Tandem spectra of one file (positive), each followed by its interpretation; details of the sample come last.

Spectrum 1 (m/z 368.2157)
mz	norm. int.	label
102.0554	16	C4H8NO2+
234.9124	17
281.1830	104	C13H26N2NaO3+ (C3H5NO2 lost)
290.1692	19	C10H25N3NaO5+ (C6H6 lost)
338.2055	137	C15H29N3NaO4+ (CH2O lost)
368.2153	1000	precursor
Best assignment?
Composition C16H31N3NaO5+; not identified further. Estimated probability 0.91. Retention 166 s.

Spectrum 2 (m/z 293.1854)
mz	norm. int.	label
86.0964	517	C5H12N+
120.0807	1000	C8H10N+
146.1173	225	C7H16NO2+
166.0493	75	C8H8NO3+
180.1019	397	C10H14NO2+
Best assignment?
C16H25N2O3+; most likely C16H24N2O3 as [M+H]+. No structure assigned. Class: Carboxylic acids and derivatives. Estimated probability 0.98. Retention 171 s.
Chance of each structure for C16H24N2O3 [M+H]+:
- COC(=O)C(CC(C)C)NC(=O)C(N)Cc1ccccc1 0.46
- COC(=O)C(Cc1ccccc1)NC(=O)C(N)CC(C)C 0.07
- CCC(C)C(NC(=O)C(N)Cc1ccccc1)C(=O)OC (in silico) 0.03
- none of these 0.44

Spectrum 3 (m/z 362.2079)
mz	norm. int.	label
86.0964	119	C5H12N+
116.0706	57	C5H10NO2+
120.0808	362	C8H10N+
129.0180	53	C5H5O4+
155.1179	46	C8H15N2O+
166.0862	67	C9H12NO2+
169.1337	299	C9H17N2O+
189.0739	54
197.1280	150	C10H17N2O2+
201.1232	49	C9H17N2O3+
215.1392	1000	C10H19N2O3+
217.1342	238	C13H17N2O+
245.1288	163	C14H17N2O2+
263.1388	992	C14H19N2O3+ (C5H9NO lost)
362.2060	928	precursor
Best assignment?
C19H28N3O4+; most likely C19H27N3O4 as [M+H]+. No structure assigned. Estimated probability 0.98. Retention 135 s.
Chance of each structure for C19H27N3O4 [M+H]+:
- Val-Pro-Phe, CC(C)C(N)C(=O)N1CCCC1C(=O)NC(Cc1ccccc1)C(=O)O 0.49
- Val-Phe-Pro, CC(C)C(N)C(=O)NC(Cc1ccccc1)C(=O)N1CCCC1C(=O)O 0.04
- Phe-Pro-Val, CC(C)C(NC(=O)C1CCCN1C(=O)C(N)Cc1ccccc1)C(=O)O 0.04
- none of these 0.43

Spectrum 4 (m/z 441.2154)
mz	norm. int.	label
98.0600	52	C5H8NO+
104.0527	766	C4H10NS+
116.0705	177	C5H10NO2+
126.0549	98	C6H8NO2+
181.0971	179	C9H13N2O2+
195.1129	60	C10H15N2O2+
201.1054	354	C9H17N2OS+
213.1233	1000	C10H17N2O3+
229.1003	260
310.1752	326	C15H24N3O4+
326.1531	127	C15H24N3O3S+
441.2164	203	precursor
Annotation?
C20H33N4O5S+; most likely C20H32N4O5S as [M+H]+. No structure assigned. Class: Polypeptides. Estimated probability 1.00. Retention 96 s.
Chance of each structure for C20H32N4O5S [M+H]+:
- CSCCC(N)C(=O)N1CCCC1C(=O)N1CCCC1C(=O)N1CCCC1C(=O)O (in silico) 0.22
- none of these 0.78

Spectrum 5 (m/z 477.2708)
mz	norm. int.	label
86.0964	95	C5H12N+
101.0709	79	C4H9N2O+
116.0705	661	C5H10NO2+
120.0807	637	C8H10N+
187.1440	1000	C9H19N2O2+
215.1389	570	C10H19N2O3+
263.1385	749	C14H19N2O3+
317.1848	54	C18H25N2O3+
362.2078	99	C19H28N3O4+
What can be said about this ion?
C24H37N4O6+; most likely C24H36N4O6 as [M+H]+. No structure assigned. Class: Polypeptides. Estimated probability 0.99. Retention 155 s.
Chance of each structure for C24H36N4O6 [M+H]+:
- CCC(C)C(NC(=O)C(N)C(C)O)C(=O)NC(Cc1ccccc1)C(=O)N1CCCC1C(=O)O (in silico) 0.19
- CC(C)CC(NC(=O)C(N)C(C)O)C(=O)NC(Cc1ccccc1)C(=O)N1CCCC1C(=O)O (in silico) 0.03
- none of these 0.78

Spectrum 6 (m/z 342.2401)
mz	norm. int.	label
84.0444	66	C4H6NO+
86.0965	503	C5H12N+
116.0705	300	C5H10NO2+
130.0862	182	C6H12NO2+
183.1491	181	C10H19N2O+
199.1803	128	C11H23N2O+
211.1440	144	C11H19N2O2+
227.1754	49	C12H23N2O2+
229.1547	1000	C11H21N2O3+
342.2389	135	precursor
Which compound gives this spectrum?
C17H32N3O4+; most likely C17H31N3O4 as [M+H]+. No structure assigned. Class: Carboxylic acids and derivatives. Estimated probability 0.94. Retention 135 s.

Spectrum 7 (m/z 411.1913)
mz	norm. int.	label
89.1073	46	C4H13N2+
145.0283	287	C9H5O2+
147.0439	401	C9H7O2+
177.0546	1000	C10H9O3+
218.1175	81	C13H16NO2+
235.1439	307	C13H19N2O2+
265.1542	263	C14H21N2O3+
411.1949	47	precursor
Annotation?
Composition C23H27N2O5+; not identified further. Class: Cinnamic acids and derivatives. Estimated probability 1.00. Retention 187 s.

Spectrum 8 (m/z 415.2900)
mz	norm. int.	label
86.0965	1000	C5H12N+
143.1178	42	C7H15N2O+
183.1492	49	C10H19N2O+
199.1801	424	C11H23N2O+
227.1761	153	C12H23N2O2+
231.1706	46	C11H23N2O3+
302.1481	150
Best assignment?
C20H39N4O5+; most likely C20H38N4O5 as [M+H]+. No structure assigned. Class: Polypeptides. Estimated probability 0.96. Retention 160 s.

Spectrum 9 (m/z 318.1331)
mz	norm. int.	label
86.0965	83	C5H12N+
119.0730	106	C8H9N+•
138.0674	225	C8H10O2+•
153.0542	115	C8H9O3+
224.0835	264	C15H12O2+•
244.0723	57
255.1010	134	C16H15O3+ (CH5NO2 lost)
259.0961	1000	C15H15O4+ (C2H5NO lost)
272.1279	315	C16H18NO3+ (CH2O2 lost)
301.1060	491	C17H17O5+ (NH3 lost)
Best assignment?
Composition C17H20NO5+; not identified further. Estimated probability 1.00. Retention 161 s.

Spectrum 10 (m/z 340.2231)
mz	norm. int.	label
86.0964	224	C5H12N+
98.0600	90	C5H8NO+
126.0549	60	C6H8NO2+
130.0862	616	C6H12NO2+
183.1491	551	C10H19N2O+
211.1440	529	C11H19N2O2+
227.1390	1000	C11H19N2O3+
340.2230	109	precursor
Which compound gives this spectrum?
C17H30N3O4+; most likely C17H29N3O4 as [M+H]+. No structure assigned. Estimated probability 0.99. Retention 122 s.
Chance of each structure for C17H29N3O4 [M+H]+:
- COC(=O)C1CCCN1C(=O)C1CCCN1C(=O)C(N)CC(C)C (in silico) 0.11
- none of these 0.89

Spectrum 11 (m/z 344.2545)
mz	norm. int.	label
86.0965	287	C5H12N+
146.1175	417	C7H16NO2+
171.1492	1000	C9H19N2O+
185.1652	91	C10H21N2O+
199.1440	419	C10H19N2O2+
245.1848	105	C12H25N2O3+ (C5H9NO lost)
Identity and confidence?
C17H34N3O4+; most likely C17H33N3O4 as [M+H]+. No structure assigned. Estimated probability 0.99. Retention 164 s.

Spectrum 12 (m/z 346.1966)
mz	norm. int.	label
86.0964	348	C5H12N+
88.0392	41	C3H6NO2+
127.0865	99	C6H11N2O+
132.1018	73	C6H14NO2+
141.1021	57	C7H13N2O+
142.0862	118	C7H12NO2+
169.0969	78	C8H13N2O2+
183.1128	50	C9H15N2O2+
187.1076	1000	C8H15N2O3+
201.1232	620	C9H17N2O3+
215.1027	216	C9H15N2O4+
229.1181	102	C10H17N2O4+
Which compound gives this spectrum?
C15H28N3O6+; most likely C15H27N3O6 as [M+H]+. No structure assigned. Class: Polypeptides. Estimated probability 0.99. Retention 117 s.
Chance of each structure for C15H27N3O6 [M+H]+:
- Val-Asp-Ile, CCC(C)C(NC(=O)C(CC(=O)O)NC(=O)C(N)C(C)C)C(=O)O 0.06
- Asp-Val-Ile, CCC(C)C(NC(=O)C(NC(=O)C(N)CC(=O)O)C(C)C)C(=O)O 0.04
- Leu-Asp-Val, CC(C)CC(N)C(=O)NC(CC(=O)O)C(=O)NC(C(=O)O)C(C)C 0.04
- Val-Asp-Leu, CC(C)CC(NC(=O)C(CC(=O)O)NC(=O)C(N)C(C)C)C(=O)O 0.03
- Asp-Val-Leu, CC(C)CC(NC(=O)C(NC(=O)C(N)CC(=O)O)C(C)C)C(=O)O 0.03
- none of these 0.80

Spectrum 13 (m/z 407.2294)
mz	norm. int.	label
83.0604	70	C4H7N2+
84.0444	63	C4H6NO+
86.0965	366	C5H12N+
120.0807	1000	C8H10N+
129.0658	128	C5H9N2O2+
157.1335	306	C8H17N2O+
166.0862	290	C9H12NO2+
185.1284	97	C9H17N2O2+
196.1443	317	C10H18N3O+
197.1283	191	C10H17N2O2+
214.1549	140	C10H20N3O2+
223.1077	371	C11H15N2O3+
224.1400	87	C11H18N3O2+
242.1496	51	C11H20N3O3+
323.1949	55	C17H27N2O4+ (C3H4N2O lost)
389.2183	110	C20H29N4O4+ (H2O lost)
407.2259	53	precursor
Which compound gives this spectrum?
C20H31N4O5+; most likely C20H30N4O5 as [M+H]+. No structure assigned. Class: Polypeptides. Estimated probability 1.00. Retention 139 s.
Chance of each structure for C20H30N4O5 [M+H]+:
- Gln-Leu-Phe, CC(C)CC(NC(=O)C(N)CCC(N)=O)C(=O)NC(Cc1ccccc1)C(=O)O 0.43
- Gln-Ile-Phe, CCC(C)C(NC(=O)C(N)CCC(N)=O)C(=O)NC(Cc1ccccc1)C(=O)O 0.12
- none of these 0.45

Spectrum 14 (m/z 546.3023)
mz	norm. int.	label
98.0600	384	C5H8NO+
110.0712	274	C5H8N3+
126.0549	379	C6H8NO2+
156.0768	995	C6H10N3O2+
167.1179	113	C9H15N2O+
169.1337	119	C9H17N2O+
195.1125	223	C10H15N2O2+
215.1396	119	C10H19N2O3+
255.1450	114	C11H19N4O3+
265.1296	51	C12H17N4O3+
294.1806	139	C15H24N3O3+
312.1907	237	C15H26N3O4+
352.1978	281	C16H26N5O4+
363.2390	66	C19H31N4O3+
391.2338	121	C20H31N4O4+
409.2444	113	C20H33N4O5+
449.2502	500	C21H33N6O5+ (C5H7NO lost)
546.3030	1000	precursor
Best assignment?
C26H40N7O6+; most likely C26H39N7O6 as [M+H]+. No structure assigned. Estimated probability 0.99. Retention 109 s.
Chance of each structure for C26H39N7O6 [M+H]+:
- CC(C)C(NC(=O)C1CCCN1C(=O)C1CCCN1C(=O)C1CCCN1)C(=O)NC(Cc1cnc[nH]1)C(=O)O (in silico) 0.22
- none of these 0.78

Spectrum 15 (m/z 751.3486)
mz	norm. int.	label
98.0600	272	C5H8NO+
104.0528	748	C4H10NS+
120.0806	414	C8H10N+
126.0549	214	C6H8NO2+
181.0965	80	C9H13N2O2+
195.1121	62	C10H15N2O2+
201.1054	198	C9H17N2OS+
217.1337	494	C13H17N2O+
229.1005	139
245.1288	238	C14H17N2O2+
263.1404	47
278.1479	65
326.1526	400
327.0331	41
329.1486	85
360.1874	45	C14H26N5O6+
426.2021	159
510.9171	43
523.2560	1000
620.3041	169
751.3486	212	precursor
What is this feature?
C38H51N6O8S+; most likely C38H50N6O8S as [M+H]+. No structure assigned. Estimated probability 0.98. Retention 168 s.
Chance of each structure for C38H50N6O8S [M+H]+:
- CSCCC(N)C(=O)N1CCCC1C(=O)N1CCCC1C(=O)N1CCCC1C(=O)NC(Cc1ccccc1)C(=O)NC(Cc1ccc(O)cc1)C(=O)O (in silico) 0.20
- none of these 0.80

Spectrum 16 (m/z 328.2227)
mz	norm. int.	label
86.0964	136	C5H12N+
183.1491	144	C10H19N2O+
211.1441	136	C11H19N2O2+
215.1390	1000	C10H19N2O3+
328.2225	170	precursor
Annotation?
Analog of diprotin A (CCC(C)C(N)C(=O)N1CCCC1C(=O)NC(C(=O)O)C(C)CC); mass difference -14.0157, -CH2. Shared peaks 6, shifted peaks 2. Formula C16H29N3O4, [M+H]+. Treat the relationship as a lead only. Retention 119 s.

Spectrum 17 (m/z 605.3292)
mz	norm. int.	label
86.0964	46	C5H12N+
120.0807	96	C8H10N+
130.0499	76	C5H8NO3+
147.0764	320	C5H11N2O3+
187.1440	275	C9H19N2O2+
215.1391	104	C10H19N2O3+
227.1024	65	C10H15N2O4+
244.1290	1000	C10H18N3O4+
245.1286	41	C14H17N2O2+
391.1975	149	C19H27N4O5+
What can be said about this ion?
C29H45N6O8+; most likely C29H44N6O8 as [M+H]+. No structure assigned. Class: Polypeptides. Estimated probability 0.97. Retention 141 s.

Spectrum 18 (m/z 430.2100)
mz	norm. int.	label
83.0605	256	C4H7N2+
84.0445	187	C4H6NO+
86.0965	829	C5H12N+
98.0596	103	C5H8NO+
101.0711	194	C4H9N2O+
110.0713	170	C5H8N3+
120.0807	305	C8H10N+
130.0500	143	C5H8NO3+
143.1180	157	C7H15N2O+
146.0596	107	C9H8NO+
147.0764	279	C5H11N2O3+
156.0767	225	C6H10N3O2+
159.0917	206	C10H11N2+
176.1073	94	C11H14NO+
180.1132	441	C9H14N3O+
181.0973	498	C9H13N2O2+
187.1440	124	C9H19N2O2+
188.0706	1000	C11H10NO2+
205.0972	610	C11H13N2O2+
208.1081	792	C10H14N3O2+
209.0921	382	C10H13N2O3+
215.1394	160	C10H19N2O3+
216.1418	81
221.1287	834	C12H17N2O2+
226.1186	88	C10H16N3O3+
249.1237	140	C13H17N2O3+
260.1600	128	C11H22N3O4+
412.1975	613	C21H26N5O4+ (H2O lost)
Annotation?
C21H28N5O5+; most likely C21H27N5O5 as [M+H]+. No structure assigned. Class: Carboxylic acids and derivatives. Estimated probability 1.00. Retention 127 s.
Chance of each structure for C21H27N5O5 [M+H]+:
- NC(=O)CCC(N)C(=O)N1CCCC1C(=O)NC(Cc1c[nH]c2ccccc12)C(=O)O 0.49
- none of these 0.51

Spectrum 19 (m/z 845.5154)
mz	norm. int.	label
86.0966	90	C5H12N+
98.0599	44	C5H8NO+
116.0704	41	C5H10NO2+
126.0545	69	C6H8NO2+
183.1489	396	C10H19N2O+
211.1441	413	C11H19N2O2+
213.1235	866	C10H17N2O3+
308.1964	40	C16H26N3O3+
310.1754	480	C15H24N3O4+
423.2600	1000
423.3179	42
What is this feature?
Composition C42H69N8O10+; not identified further. Class: Polypeptides. Estimated probability 0.98. Retention 105 s.

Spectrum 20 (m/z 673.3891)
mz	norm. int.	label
138.0526	122	C5H9NNaO2+
251.1365	239	C11H20N2NaO3+
348.1894	1000
Annotation?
Composition C32H54N6NaO8+; not identified further. Class: Polypeptides. Estimated probability 0.99. Retention 94 s.

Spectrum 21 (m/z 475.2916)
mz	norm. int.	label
86.0964	521	C5H12N+
98.0601	67	C5H8NO+
120.0807	1000	C8H10N+
123.9614	42
126.0550	78	C6H8NO2+
138.1743	49
143.0983	54
145.8163	42
183.1490	610	C10H19N2O+
211.1438	623	C11H19N2O2+
217.1337	875	C13H17N2O+
219.1482	75	C13H19N2O+
245.1283	640	C14H17N2O2+
263.1376	321	C14H19N2O3+
265.1540	414	C14H21N2O3+
358.2111	248	C20H28N3O3+
362.2074	586	C19H28N3O4+
475.2906	751	precursor
Identity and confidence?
C25H39N4O5+; most likely C25H38N4O5 as [M+H]+. No structure assigned. Class: Polypeptides. Estimated probability 1.00. Retention 175 s.
Chance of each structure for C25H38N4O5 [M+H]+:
- CC(C)CC(N)C(=O)N1CCCC1C(=O)NC(Cc1ccccc1)C(=O)NC(C(=O)O)C(C)C (in silico) 0.09
- CCC(C)C(N)C(=O)N1CCCC1C(=O)NC(Cc1ccccc1)C(=O)NC(C(=O)O)C(C)C (in silico) 0.07
- none of these 0.84

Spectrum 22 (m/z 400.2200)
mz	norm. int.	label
86.0965	387	C5H12N+
87.0553	841	C3H7N2O+
110.0711	82	C5H8N3+
116.0705	336	C5H10NO2+
143.1179	1000	C7H15N2O+
171.0763	174	C7H11N2O3+
171.1127	466	C8H15N2O2+
185.0924	40	C8H13N2O3+
195.0764	314	C9H11N2O3+
196.0603	444	C9H10NO4+
212.1030	153	C9H14N3O3+
213.0867	268	C9H13N2O4+
229.1547	193	C11H21N2O3+
230.1136	276	C9H16N3O4+
240.1334	48	C11H18N3O3+
285.1555	228	C12H21N4O4+
286.1395	73	C12H20N3O5+
383.1931	76	C17H27N4O6+ (NH3 lost)
Annotation?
C17H30N5O6+; most likely C17H29N5O6 as [M+H]+. No structure assigned. Estimated probability 0.97. Retention 99 s.
Chance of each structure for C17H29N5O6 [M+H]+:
- CC(C)CC(NC(=O)CN)C(=O)NC(CC(N)=O)C(=O)N1CCCC1C(=O)O (in silico) 0.13
- CCC(C)C(NC(=O)CN)C(=O)NC(CC(N)=O)C(=O)N1CCCC1C(=O)O (in silico) 0.03
- none of these 0.84

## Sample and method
Species: Zea mays
Acquired on: Q-Exactive
Preparation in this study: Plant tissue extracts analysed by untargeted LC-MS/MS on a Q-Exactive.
Treatment: uninoculated control
Material: seed
Time: time point T1
Study: Corn Time Laps II
Accession: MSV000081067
